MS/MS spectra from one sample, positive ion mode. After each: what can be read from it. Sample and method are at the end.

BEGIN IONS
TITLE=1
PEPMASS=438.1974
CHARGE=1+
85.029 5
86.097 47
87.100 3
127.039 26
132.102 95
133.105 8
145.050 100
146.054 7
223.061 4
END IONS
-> The ion is C18H32NO11+. Estimated probability 0.97. It comes off at 28 s.
Peak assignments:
85.029 = C4H5O2+
86.097 = C5H12N+
127.039 = C6H7O3+
132.102 = C6H14NO2+
145.050 = C6H9O4+

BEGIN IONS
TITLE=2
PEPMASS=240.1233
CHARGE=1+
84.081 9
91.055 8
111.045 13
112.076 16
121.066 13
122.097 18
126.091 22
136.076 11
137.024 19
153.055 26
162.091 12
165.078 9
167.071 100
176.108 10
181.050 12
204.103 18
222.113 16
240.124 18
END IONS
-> Likely formula C12H17NO4 ([M+H]+, ion C12H18NO4+). Estimated probability 0.90. It comes off at 35 s.
Peak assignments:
84.081 = C5H10N+ (loss of C7H8O4)
91.055 = C7H7+ (loss of C5H11NO4)
111.045 = C6H7O2+ (loss of C6H11NO2)
112.076 = C6H10NO+ (loss of C6H8O3)
121.066 = C8H9O+ (loss of C4H9NO3)
122.097 = C8H12N+ (loss of C4H6O4)
126.091 = C7H12NO+ (loss of C5H6O3)
136.076 = C8H10NO+ (loss of C4H8O3)
137.024 = C7H5O3+ (loss of C5H13NO)
153.055 = C8H9O3+ (loss of C4H9NO)
162.091 = C10H12NO+ (loss of C2H6O3)
167.071 = C9H11O3+ (loss of C3H7NO)
176.108 = C11H14NO+ (loss of CH2O2 + H2O)
181.050 = C9H9O4+ (loss of C3H9N)
204.103 = C12H14NO2+ (loss of 2 H2O)
222.113 = C12H16NO3+ (loss of H2O)
240.124 = C12H18NO4+ (precursor)

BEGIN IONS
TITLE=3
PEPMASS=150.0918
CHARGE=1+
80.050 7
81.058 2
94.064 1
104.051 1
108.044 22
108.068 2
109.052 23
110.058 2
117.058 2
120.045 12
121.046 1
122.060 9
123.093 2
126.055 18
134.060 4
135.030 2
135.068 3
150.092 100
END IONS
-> The ion is C9H12NO+. Estimated probability 0.99. It comes off at 38 s.
Peak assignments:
80.050 = C5H6N+ (loss of C4H6O)
108.044 = C6H6NO+ (loss of C3H6)
109.052 = C6H7NO+•
117.058 = C8H7N+•
120.045 = C7H6NO+ (loss of C2H6)
122.060 = C7H8NO+ (loss of C2H4)
134.060 = C8H8NO+ (loss of CH4)
135.068 = C8H9NO+•
150.092 = C9H12NO+ (precursor)

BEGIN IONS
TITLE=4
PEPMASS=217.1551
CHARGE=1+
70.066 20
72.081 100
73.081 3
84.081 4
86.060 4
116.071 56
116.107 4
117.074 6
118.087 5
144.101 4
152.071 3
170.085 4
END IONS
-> Likely formula C10H20N2O3 ([M+H]+, ion C10H21N2O3+). Estimated probability 0.95. It comes off at 40 s.
Structure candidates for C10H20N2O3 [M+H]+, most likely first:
16% Valylvaline, CC(C)C(N)C(=O)NC(C(=O)O)C(C)C
84% other
Peak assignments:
70.066 = C4H8N+ (loss of C6H13NO3)
72.081 = C4H10N+ (loss of C6H11NO3)
116.071 = C5H10NO2+ (loss of C5H11NO)
116.107 = C6H14NO+ (loss of C4H7NO2)
118.087 = C5H12NO2+ (loss of C5H9NO)

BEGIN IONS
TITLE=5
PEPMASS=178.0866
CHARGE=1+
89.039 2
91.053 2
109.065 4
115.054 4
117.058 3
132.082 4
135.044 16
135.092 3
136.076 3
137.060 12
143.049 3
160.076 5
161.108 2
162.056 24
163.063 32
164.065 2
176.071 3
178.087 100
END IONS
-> The ion is C10H12NO2+. Estimated probability 1.00. It comes off at 40 s.
Peak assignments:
89.039 = C7H5+ (loss of C3H7NO2)
91.053 = C7H7+ (loss of C3H5NO2)
109.065 = C7H9O+ (loss of C3H3NO)
115.054 = C9H7+ (loss of CH5NO2)
132.082 = C9H10N+ (loss of CH2O2)
135.044 = C8H7O2+ (loss of C2H5N)
136.076 = C8H10NO+ (loss of C2H2O)
137.060 = C8H9O2+ (loss of C2H3N)
143.049 = C10H7O+ (loss of H2O + NH3)
160.076 = C10H10NO+ (loss of H2O)
162.056 = C9H8NO2+ (loss of CH4)
163.063 = C9H9NO2+•
178.087 = C10H12NO2+ (precursor)

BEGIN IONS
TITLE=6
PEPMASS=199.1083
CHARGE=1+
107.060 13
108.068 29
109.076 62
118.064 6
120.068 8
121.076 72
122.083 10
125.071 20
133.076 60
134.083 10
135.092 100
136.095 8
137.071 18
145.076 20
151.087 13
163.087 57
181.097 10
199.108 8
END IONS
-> Likely formula C9H14N2O3 ([M+H]+, ion C9H15N2O3+). Estimated probability 1.00. It comes off at 42 s.
Structure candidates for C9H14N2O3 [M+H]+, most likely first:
36% 2-Methyl-3-(2',3',4'-trihydroxybutyl)pyrazine, Cc1nccnc1CC(O)C(O)CO
17% 4-(6-methylpyrazin-2-yl)butane-1,2,3-triol, Cc1cncc(CC(O)C(O)CO)n1
47% other
Peak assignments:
107.060 = C6H7N2+ (loss of C3H8O3)
108.068 = C6H8N2+•
109.076 = C6H9N2+ (loss of C3H6O3)
121.076 = C7H9N2+ (loss of C2H6O3)
125.071 = C6H9N2O+ (loss of C3H6O2)
133.076 = C8H9N2+ (loss of CH6O3)
135.092 = C8H11N2+ (loss of CH2O2 + H2O)
137.071 = C7H9N2O+ (loss of C2H6O2)
145.076 = C9H9N2+ (loss of 3 H2O)
151.087 = C8H11N2O+ (loss of CH4O2)
163.087 = C9H11N2O+ (loss of 2 H2O)
181.097 = C9H13N2O2+ (loss of H2O)
199.108 = C9H15N2O3+ (precursor)

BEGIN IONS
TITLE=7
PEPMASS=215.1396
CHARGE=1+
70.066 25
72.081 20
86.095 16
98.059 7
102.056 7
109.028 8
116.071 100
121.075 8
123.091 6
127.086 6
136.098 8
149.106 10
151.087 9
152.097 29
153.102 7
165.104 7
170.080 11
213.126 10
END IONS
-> Likely formula C10H18N2O3 ([M+H]+, ion C10H19N2O3+). Estimated probability 0.95. It comes off at 45 s.
Structure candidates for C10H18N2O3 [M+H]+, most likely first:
27% Valylproline, CC(C)C(N)C(=O)N1CCCC1C(=O)O
73% other
Peak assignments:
70.066 = C4H8N+ (loss of C6H11NO3)
72.081 = C4H10N+ (loss of C6H9NO3)
98.059 = C5H8NO+ (loss of C5H11NO2)
109.028 = C6H5O2+ (loss of C4H14N2O)
116.071 = C5H10NO2+ (loss of C5H9NO)
121.075 = C7H9N2+ (loss of C3H10O3)
123.091 = C7H11N2+ (loss of C3H8O3)
127.086 = C6H11N2O+ (loss of C4H8O2)
151.087 = C8H11N2O+ (loss of C2H8O2)
170.080 = C8H12NO3+ (loss of C2H7N)

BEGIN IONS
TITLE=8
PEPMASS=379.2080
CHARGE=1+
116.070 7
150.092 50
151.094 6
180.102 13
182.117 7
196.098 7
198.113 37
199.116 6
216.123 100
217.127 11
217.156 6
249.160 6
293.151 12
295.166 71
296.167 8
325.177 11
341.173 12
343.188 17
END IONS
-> Likely formula C16H30N2O8 ([M+H]+, ion C16H31N2O8+). Estimated probability 0.98. It comes off at 45 s.
Structure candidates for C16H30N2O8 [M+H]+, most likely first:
10% CC(C)C(NC(=O)C(NCC(=O)C(O)C(O)C(O)CO)C(C)C)C(=O)O (in silico)
4% CC(C)C(NC(=O)C(NCC1(O)OCC(O)C(O)C1O)C(C)C)C(=O)O (in silico)
86% other
Peak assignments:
116.070 = C5H10NO2+
150.092 = C9H12NO+
180.102 = C10H14NO2+ (loss of C6H17NO6)
182.117 = C10H16NO2+ (loss of C6H15NO6)
196.098 = C10H14NO3+ (loss of C6H17NO5)
198.113 = C10H16NO3+ (loss of C6H15NO5)
216.123 = C10H18NO4+ (loss of C6H13NO4)
249.160 = C14H21N2O2+ (loss of C2H10O6)
293.151 = C15H21N2O4+ (loss of CH10O4)
295.166 = C15H23N2O4+ (loss of CH8O4)
325.177 = C16H25N2O5+ (loss of 3 H2O)
343.188 = C16H27N2O6+ (loss of 2 H2O)

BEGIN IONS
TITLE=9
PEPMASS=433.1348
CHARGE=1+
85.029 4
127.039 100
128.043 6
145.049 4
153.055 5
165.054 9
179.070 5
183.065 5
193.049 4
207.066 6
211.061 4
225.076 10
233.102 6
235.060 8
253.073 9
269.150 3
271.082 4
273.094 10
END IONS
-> The ion is C18H25O12+. Estimated probability 0.98. It comes off at 47 s.
Peak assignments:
85.029 = C4H5O2+
127.039 = C6H7O3+
153.055 = C8H9O3+
165.054 = C9H9O3+
179.070 = C10H11O3+
183.065 = C9H11O4+
207.066 = C11H11O4+
225.076 = C11H13O5+
233.102 = C10H17O6+
235.060 = C12H11O5+ (loss of C6H14O7)

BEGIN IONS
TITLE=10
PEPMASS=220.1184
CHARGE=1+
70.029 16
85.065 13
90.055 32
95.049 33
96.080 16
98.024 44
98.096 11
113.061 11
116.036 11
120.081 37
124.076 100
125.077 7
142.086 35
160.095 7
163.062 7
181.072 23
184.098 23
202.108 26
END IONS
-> C9H17NO5, seen as [M+H]+; assigned to pantothenic acid, CC(C)(CO)C(O)C(=O)NCCC(=O)O. Likely class: Organooxygen compounds. Estimated probability 0.92. It comes off at 51 s.
Structure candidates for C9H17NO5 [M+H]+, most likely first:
92% pantothenic acid, CC(C)(CO)C(O)C(=O)NCCC(=O)O
8% other
Peak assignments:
70.029 = C3H4NO+ (loss of C6H14O4)
85.065 = C5H9O+ (loss of C4H9NO4)
90.055 = C3H8NO2+ (loss of C6H10O3)
95.049 = C6H7O+ (loss of C3H11NO4)
96.080 = C6H10N+ (loss of C3H8O5)
98.024 = C4H4NO2+ (loss of C5H14O3)
98.096 = C6H12N+ (loss of C3H6O5)
120.081 = C8H10N+ (loss of CH8O5)
124.076 = C7H10NO+ (loss of C2H8O4)
142.086 = C7H12NO2+ (loss of C2H6O3)
202.108 = C9H16NO4+ (loss of H2O)

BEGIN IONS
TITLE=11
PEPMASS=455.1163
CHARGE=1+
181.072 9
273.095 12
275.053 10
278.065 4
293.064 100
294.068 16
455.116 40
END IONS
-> Likely formula C18H24O12 ([M+Na]+, ion C18H24NaO12+). Estimated probability 0.92. It comes off at 52 s.
Structure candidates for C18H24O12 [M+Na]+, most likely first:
29% Griselinoside, COC(=O)C1=COC(OC2OC(CO)C(O)C(O)C2O)C2C(C(=O)OC)CC(=O)C12
10% Asperulosidic acid, CC(=O)OCC1=CC(O)C2C(C(=O)O)=COC(OC3OC(CO)C(O)C(O)C3O)C12
61% other
Peak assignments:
273.095 = C10H18NaO7+ (loss of C8H6O5)
275.053 = C12H12NaO6+ (loss of C6H12O6)
293.064 = C12H14NaO7+ (loss of C6H10O5)
455.116 = C18H24NaO12+ (precursor)

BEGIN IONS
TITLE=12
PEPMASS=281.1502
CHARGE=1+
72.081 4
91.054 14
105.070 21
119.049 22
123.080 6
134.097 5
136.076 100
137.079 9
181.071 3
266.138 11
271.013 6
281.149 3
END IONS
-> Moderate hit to Tyrosyl-Valine, C(=O)(O)C(NC(=O)C(N)Cc1ccc(O)cc1)C(C)C; C14H20N2O4 as [M+H]+. The formula is firmer than the structure. It comes off at 53 s.
Peak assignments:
72.081 = C4H10N+
91.054 = C7H7+ (loss of C7H14N2O4)
119.049 = C8H7O+ (loss of C6H14N2O3)
123.080 = C8H11O+ (loss of C6H10N2O3)
136.076 = C8H10NO+ (loss of C6H11NO3)
281.149 = C14H21N2O4+ (precursor)

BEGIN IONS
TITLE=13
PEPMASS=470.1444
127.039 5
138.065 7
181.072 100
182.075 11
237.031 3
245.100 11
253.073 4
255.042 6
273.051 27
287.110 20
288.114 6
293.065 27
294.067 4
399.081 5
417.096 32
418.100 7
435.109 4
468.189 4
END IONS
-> No annotation. It comes off at 56 s.

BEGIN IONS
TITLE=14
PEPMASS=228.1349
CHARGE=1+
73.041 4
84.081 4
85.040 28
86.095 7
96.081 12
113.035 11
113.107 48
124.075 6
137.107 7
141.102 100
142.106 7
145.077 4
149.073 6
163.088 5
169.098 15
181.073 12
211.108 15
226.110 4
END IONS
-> Likely formula C10H17N3O3 ([M+H]+, ion C10H18N3O3+). Estimated probability 0.93. It comes off at 56 s.
Structure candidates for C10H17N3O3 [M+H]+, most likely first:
38% Cordycedipeptide A, CCC(C)C1NC(=O)C(CC(N)=O)NC1=O
18% CC(C)CC1NC(=O)C(CC(N)=O)NC1=O
44% other
Peak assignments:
84.081 = C5H10N+ (loss of C5H8N2O3)
85.040 = C3H5N2O+ (loss of C7H13NO2)
96.081 = C6H10N+ (loss of C4H8N2O3)
113.035 = C4H5N2O2+ (loss of C6H13NO)
113.107 = C6H13N2+ (loss of C4H5NO3)
124.075 = C7H10NO+ (loss of C3H8N2O2)
137.107 = C8H13N2+ (loss of C2H5NO3)
141.102 = C7H13N2O+ (loss of C3H5NO2)
145.077 = C9H9N2+ (loss of CH9NO3)
169.098 = C8H13N2O2+ (loss of C2H5NO)
181.073 = C9H11NO3+•
211.108 = C10H15N2O3+ (loss of NH3)

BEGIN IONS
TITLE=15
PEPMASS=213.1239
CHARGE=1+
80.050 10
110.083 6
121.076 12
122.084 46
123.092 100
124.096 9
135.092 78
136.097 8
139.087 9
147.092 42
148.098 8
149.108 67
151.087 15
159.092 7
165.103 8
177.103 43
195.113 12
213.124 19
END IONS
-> Likely formula C10H16N2O3 ([M+H]+, ion C10H17N2O3+). Estimated probability 0.99. It comes off at 57 s.
Structure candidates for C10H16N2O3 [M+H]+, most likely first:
13% 4-(5,6-dimethylpyrazin-2-yl)butane-1,2,3-triol, Cc1ncc(CC(O)C(O)CO)nc1C
6% Cc1cnc(C)c(CC(O)C(O)CO)n1 (in silico)
3% Cc1cnc(CC(O)C(O)CO)c(C)n1 (in silico)
78% other
Peak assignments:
80.050 = C5H6N+ (loss of C5H11NO3)
121.076 = C7H9N2+ (loss of C3H8O3)
122.084 = C7H10N2+•
123.092 = C7H11N2+ (loss of C3H6O3)
135.092 = C8H11N2+ (loss of C2H6O3)
139.087 = C7H11N2O+ (loss of C3H6O2)
147.092 = C9H11N2+ (loss of CH6O3)
149.108 = C9H13N2+ (loss of CH2O2 + H2O)
151.087 = C8H11N2O+ (loss of C2H6O2)
159.092 = C10H11N2+ (loss of 3 H2O)
165.103 = C9H13N2O+ (loss of CH4O2)
177.103 = C10H13N2O+ (loss of 2 H2O)
195.113 = C10H15N2O2+ (loss of H2O)
213.124 = C10H17N2O3+ (precursor)

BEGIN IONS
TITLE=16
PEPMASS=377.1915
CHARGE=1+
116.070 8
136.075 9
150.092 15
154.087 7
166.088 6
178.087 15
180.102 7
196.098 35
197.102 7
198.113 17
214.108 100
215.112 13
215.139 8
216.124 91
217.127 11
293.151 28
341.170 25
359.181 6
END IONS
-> Likely formula C16H28N2O8 ([M+H]+, ion C16H29N2O8+). Estimated probability 0.92. It comes off at 58 s.
Peak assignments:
116.070 = C5H10NO2+
136.075 = C8H10NO+
150.092 = C9H12NO+
154.087 = C8H12NO2+
178.087 = C10H12NO2+ (loss of C6H17NO6)
180.102 = C10H14NO2+ (loss of C6H15NO6)
196.098 = C10H14NO3+ (loss of C6H15NO5)
198.113 = C10H16NO3+ (loss of C6H13NO5)
214.108 = C10H16NO4+ (loss of C6H13NO4)
215.139 = C10H19N2O3+ (loss of C6H10O5)
216.124 = C10H18NO4+ (loss of C6H11NO4)
293.151 = C15H21N2O4+ (loss of CH8O4)
341.170 = C16H25N2O6+ (loss of 2 H2O)
359.181 = C16H27N2O7+ (loss of H2O)

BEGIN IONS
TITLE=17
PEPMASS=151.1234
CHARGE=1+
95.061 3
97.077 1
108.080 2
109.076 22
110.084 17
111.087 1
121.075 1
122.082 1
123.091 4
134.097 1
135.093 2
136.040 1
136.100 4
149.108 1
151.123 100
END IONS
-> The ion is C9H15N2+. Estimated probability 0.99. It comes off at 59 s.
Peak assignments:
95.061 = C5H7N2+ (loss of C4H8)
97.077 = C5H9N2+ (loss of C4H6)
108.080 = C7H10N+ (loss of C2H5N)
109.076 = C6H9N2+ (loss of C3H6)
123.091 = C7H11N2+ (loss of C2H4)
134.097 = C9H12N+ (loss of NH3)
136.100 = C8H12N2+•
151.123 = C9H15N2+ (precursor)

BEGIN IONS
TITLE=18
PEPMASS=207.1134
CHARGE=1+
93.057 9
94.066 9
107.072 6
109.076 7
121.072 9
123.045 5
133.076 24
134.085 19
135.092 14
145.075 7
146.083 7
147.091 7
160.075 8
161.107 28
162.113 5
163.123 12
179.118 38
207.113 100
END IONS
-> Likely formula C11H14N2O2 ([M+H]+, ion C11H15N2O2+). Estimated probability 0.95. It comes off at 61 s.
Peak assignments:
93.057 = C6H7N+•
94.066 = C6H8N+ (loss of C5H7NO2)
109.076 = C6H9N2+ (loss of C5H6O2)
123.045 = C7H7O2+ (loss of C4H8N2)
133.076 = C8H9N2+ (loss of C3H6O2)
134.085 = C8H10N2+•
135.092 = C8H11N2+ (loss of C3H4O2)
147.091 = C9H11N2+ (loss of C2H4O2)
160.075 = C10H10NO+ (loss of CH5NO)
161.107 = C10H13N2+ (loss of CH2O2)
163.123 = C10H15N2+ (loss of CO2)
179.118 = C10H15N2O+ (loss of CO)
207.113 = C11H15N2O2+ (precursor)

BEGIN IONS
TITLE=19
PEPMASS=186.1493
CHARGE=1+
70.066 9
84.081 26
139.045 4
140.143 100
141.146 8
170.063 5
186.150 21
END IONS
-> Likely formula C10H19NO2 ([M+H]+, ion C10H20NO2+). Likely class: Carboxylic acids and derivatives. Estimated probability 0.97. It comes off at 64 s.
Peak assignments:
70.066 = C4H8N+ (loss of C6H12O2)
84.081 = C5H10N+ (loss of C5H10O2)
140.143 = C9H18N+ (loss of CH2O2)
186.150 = C10H20NO2+ (precursor)

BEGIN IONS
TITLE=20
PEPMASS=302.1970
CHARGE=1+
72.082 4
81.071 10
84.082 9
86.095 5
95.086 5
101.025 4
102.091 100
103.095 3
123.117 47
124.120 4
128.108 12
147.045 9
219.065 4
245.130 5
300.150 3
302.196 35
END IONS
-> Likely formula C15H27NO5 ([M+H]+, ion C15H28NO5+). Estimated probability 0.95. It comes off at 64 s.
Structure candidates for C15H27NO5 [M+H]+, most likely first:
61% CC1(C)CC(OC(=O)CCC(=O)O)CC(C)(C)N1CCO
5% CC1(C)CC(O)CC(C)(C)N1CCOC(=O)CCC(=O)O
4% CCON1C(C)(C)CC(OC(=O)CCC(=O)O)CC1(C)C
3% CC(O)N1C(C)(C)CC(OC(=O)CCC(=O)O)CC1(C)C
27% other
Peak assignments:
81.071 = C6H9+
84.082 = C5H10N+
95.086 = C7H11+
102.091 = C5H12NO+
123.117 = C9H15+ (loss of C6H13NO5)
128.108 = C7H14NO+ (loss of C8H14O4)
147.045 = C9H7O2+ (loss of C6H21NO3)
302.196 = C15H28NO5+ (precursor)

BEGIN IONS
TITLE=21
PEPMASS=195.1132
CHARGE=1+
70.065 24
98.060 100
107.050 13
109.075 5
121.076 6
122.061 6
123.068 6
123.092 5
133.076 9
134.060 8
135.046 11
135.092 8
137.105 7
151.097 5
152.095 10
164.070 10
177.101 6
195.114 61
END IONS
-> The ion is C10H15N2O2+. Estimated probability 0.97. It comes off at 64 s.
Peak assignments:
70.065 = C4H8N+ (loss of C6H7NO2)
98.060 = C5H8NO+ (loss of C5H7NO)
107.050 = C7H7O+ (loss of C3H8N2O)
121.076 = C7H9N2+ (loss of C3H6O2)
122.061 = C7H8NO+ (loss of C3H7NO)
123.092 = C7H11N2+ (loss of C3H4O2)
133.076 = C8H9N2+ (loss of C2H6O2)
134.060 = C8H8NO+ (loss of C2H7NO)
135.092 = C8H11N2+ (loss of C2H4O2)
152.095 = C8H12N2O+•
195.114 = C10H15N2O2+ (precursor)

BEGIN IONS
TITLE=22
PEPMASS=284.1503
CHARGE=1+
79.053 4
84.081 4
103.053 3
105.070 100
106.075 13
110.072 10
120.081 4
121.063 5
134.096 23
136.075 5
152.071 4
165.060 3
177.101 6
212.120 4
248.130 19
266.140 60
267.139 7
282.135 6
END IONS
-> Likely formula C14H21NO5 ([M+H]+, ion C14H22NO5+). Estimated probability 0.96. It comes off at 64 s.
Peak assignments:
84.081 = C5H10N+
105.070 = C8H9+ (loss of C6H13NO5)
120.081 = C8H10N+ (loss of C6H12O5)
134.096 = C9H12N+ (loss of C5H10O5)
136.075 = C8H10NO+ (loss of C6H12O4)
152.071 = C8H10NO2+ (loss of C6H12O3)
266.140 = C14H20NO4+ (loss of H2O)

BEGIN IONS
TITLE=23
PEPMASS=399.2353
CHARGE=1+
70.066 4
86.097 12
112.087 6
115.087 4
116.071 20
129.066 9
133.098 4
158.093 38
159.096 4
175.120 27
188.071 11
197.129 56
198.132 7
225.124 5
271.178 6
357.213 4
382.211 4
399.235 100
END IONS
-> Likely formula C17H30N6O5 ([M+H]+, ion C17H31N6O5+). Estimated probability 0.96. It comes off at 66 s.
Structure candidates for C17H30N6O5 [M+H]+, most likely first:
45% CC(C)CC(NC(=O)C1CCC(=O)N1)C(=O)NC(CCCN=C(N)N)C(=O)O
12% Pyroglutamylisoleucylarginine, CCC(C)C(NC(=O)C1CCC(=O)N1)C(=O)NC(CCCN=C(N)N)C(=O)O
43% other
Peak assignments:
70.066 = C4H8N+
86.097 = C5H12N+
112.087 = C5H10N3+
115.087 = C5H11N2O+
116.071 = C5H10NO2+
129.066 = C5H9N2O2+
158.093 = C6H12N3O2+
175.120 = C6H15N4O2+
188.071 = C11H10NO2+
197.129 = C10H17N2O2+
225.124 = C11H17N2O3+ (loss of C6H14N4O2)
271.178 = C12H23N4O3+ (loss of C5H8N2O2)
357.213 = C16H29N4O5+ (loss of CH2N2)
382.211 = C17H28N5O5+ (loss of NH3)
399.235 = C17H31N6O5+ (precursor)

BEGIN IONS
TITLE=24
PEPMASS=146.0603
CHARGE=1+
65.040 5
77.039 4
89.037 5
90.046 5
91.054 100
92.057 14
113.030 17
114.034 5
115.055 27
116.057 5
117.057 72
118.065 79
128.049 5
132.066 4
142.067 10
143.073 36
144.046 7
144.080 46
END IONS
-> The ion is C9H8NO+. Possibly formed in the source. Estimated probability 1.00. It comes off at 69 s.
Peak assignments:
91.054 = C7H7+ (loss of C2HNO)
117.057 = C8H7N+•
118.065 = C8H8N+ (loss of CO)
128.049 = C9H6N+ (loss of H2O)

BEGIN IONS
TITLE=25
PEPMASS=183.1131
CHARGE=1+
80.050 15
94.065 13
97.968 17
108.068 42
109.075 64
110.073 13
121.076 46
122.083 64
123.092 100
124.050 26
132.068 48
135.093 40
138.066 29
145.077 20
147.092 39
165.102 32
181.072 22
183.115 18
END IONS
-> The ion is C9H15N2O2+. Possibly formed in the source. Estimated probability 0.99. It comes off at 70 s.
Peak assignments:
80.050 = C5H6N+ (loss of C4H9NO2)
94.065 = C6H8N+ (loss of C3H7NO2)
108.068 = C6H8N2+•
109.075 = C6H9N2+ (loss of C3H6O2)
121.076 = C7H9N2+ (loss of C2H6O2)
123.092 = C7H11N2+ (loss of C2H4O2)
132.068 = C8H8N2+•
135.093 = C8H11N2+ (loss of CH4O2)
147.092 = C9H11N2+ (loss of 2 H2O)
165.102 = C9H13N2O+ (loss of H2O)

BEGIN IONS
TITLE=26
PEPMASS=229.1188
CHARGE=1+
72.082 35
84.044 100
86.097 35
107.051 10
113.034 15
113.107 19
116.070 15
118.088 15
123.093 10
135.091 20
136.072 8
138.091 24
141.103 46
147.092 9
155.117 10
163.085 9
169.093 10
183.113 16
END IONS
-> The ion is C10H17N2O4+. Likely class: Carboxylic acids and derivatives. Estimated probability 1.00. It comes off at 72 s.
Structure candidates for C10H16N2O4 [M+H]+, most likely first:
29% Pyroglutamylvaline, CC(C)C(NC(=O)C1CCC(=O)N1)C(=O)O
7% 3-(3,6-dioxo-5-propan-2-ylpiperazin-2-yl)propanoic acid, CC(C)C1NC(=O)C(CCC(=O)O)NC1=O
64% other
Peak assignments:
84.044 = C4H6NO+ (loss of C6H11NO3)
86.097 = C5H12N+ (loss of C5H5NO4)
113.034 = C4H5N2O2+ (loss of C6H12O2)
113.107 = C6H13N2+ (loss of C4H4O4)
135.091 = C8H11N2+ (loss of C2H6O4)
138.091 = C8H12NO+ (loss of C2H5NO3)
141.103 = C7H13N2O+ (loss of C3H4O3)
147.092 = C9H11N2+ (loss of CH6O4)
183.113 = C9H15N2O2+ (loss of CH2O2)

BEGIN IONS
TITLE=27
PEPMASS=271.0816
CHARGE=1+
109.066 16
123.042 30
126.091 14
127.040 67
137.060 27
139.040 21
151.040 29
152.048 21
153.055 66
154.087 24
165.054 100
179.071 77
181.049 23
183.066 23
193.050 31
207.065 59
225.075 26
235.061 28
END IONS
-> The ion is C12H15O7+. Estimated probability 1.00. It comes off at 72 s.
Peak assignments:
109.066 = C7H9O+ (loss of C5H6O6)
127.040 = C6H7O3+ (loss of C6H8O4)
137.060 = C8H9O2+ (loss of C4H6O5)
139.040 = C7H7O3+ (loss of C5H8O4)
152.048 = C8H8O3+•
153.055 = C8H9O3+ (loss of C4H6O4)
165.054 = C9H9O3+ (loss of C3H6O4)
179.071 = C10H11O3+ (loss of C2H4O4)
181.049 = C9H9O4+ (loss of C3H6O3)
183.066 = C9H11O4+ (loss of C3H4O3)
193.050 = C10H9O4+ (loss of C2H6O3)
207.065 = C11H11O4+ (loss of CH2O2 + H2O)
225.075 = C11H13O5+ (loss of CH2O2)
235.061 = C12H11O5+ (loss of 2 H2O)

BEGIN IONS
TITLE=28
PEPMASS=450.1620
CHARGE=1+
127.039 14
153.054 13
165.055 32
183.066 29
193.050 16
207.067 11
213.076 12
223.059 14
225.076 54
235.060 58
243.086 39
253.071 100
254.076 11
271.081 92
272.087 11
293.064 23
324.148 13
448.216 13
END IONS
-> Likely formula C18H24O12 ([M+NH4]+, ion C18H28NO12+). Estimated probability 0.94. It comes off at 76 s.
Peak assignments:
127.039 = C6H7O3+
153.054 = C8H9O3+
165.055 = C9H9O3+
183.066 = C9H11O4+
193.050 = C10H9O4+
213.076 = C10H13O5+
225.076 = C11H13O5+
235.060 = C12H11O5+
243.086 = C11H15O6+
253.071 = C12H13O6+ (loss of C6H15NO6)
271.081 = C12H15O7+ (loss of C6H13NO5)

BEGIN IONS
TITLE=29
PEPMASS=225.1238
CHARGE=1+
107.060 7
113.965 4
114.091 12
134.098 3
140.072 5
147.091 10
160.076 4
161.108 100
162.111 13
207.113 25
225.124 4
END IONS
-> Likely formula C11H16N2O3 ([M+H]+, ion C11H17N2O3+). Estimated probability 0.96. It comes off at 78 s.
Peak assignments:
107.060 = C6H7N2+ (loss of C5H10O3)
114.091 = C6H12NO+ (loss of C5H5NO2)
147.091 = C9H11N2+ (loss of C2H6O3)
161.108 = C10H13N2+ (loss of CH2O2 + H2O)
207.113 = C11H15N2O2+ (loss of H2O)
225.124 = C11H17N2O3+ (precursor)

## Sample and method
Source given for the study: food metagenome
Instrument: maXis
Preparation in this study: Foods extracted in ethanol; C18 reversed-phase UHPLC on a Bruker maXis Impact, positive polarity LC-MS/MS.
Sample: dose: 1x dilution; material: food; extract: ethanol; method: C18 RP-UHPLC, positive mode, maXis Impact
Project: FOOD Project - Plate 1
Tags: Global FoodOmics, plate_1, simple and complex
